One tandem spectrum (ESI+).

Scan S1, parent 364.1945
{"peakList": {"81.0695": 4, "87.0437": 3, "95.0851": [5, "C7H11+"], "97.0643": [12, "C6H9O+"], "105.0694": 3, "113.0591": 2, "115.0384": [42, "C5H7O3+"], "123.0797": [23, "C8H11O+"], "133.0490": 3, "133.0643": 3, "151.0746": [100, "C9H11O2+"], "155.1058": [8, "C9H15O2+"], "183.1007": [35, "C10H15O3+ (C6H15NO5 lost)"], "201.1108": [9, "C10H17O4+ (C6H13NO4 lost)"], "215.1266": [28, "C11H19O4+ (C5H11NO4 lost)"], "329.1727": 3, "347.1848": 3}}
Result: Ion C16H30NO8+, likely [M+NH4]+ of C16H26O8; structure open. RT 8.0 min.

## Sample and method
Source given for the study: environmental samples
Sample metadata: extract: PPL solid-phase extraction; method: laboratory 30; material: algae extract 15% in marine DOM
Data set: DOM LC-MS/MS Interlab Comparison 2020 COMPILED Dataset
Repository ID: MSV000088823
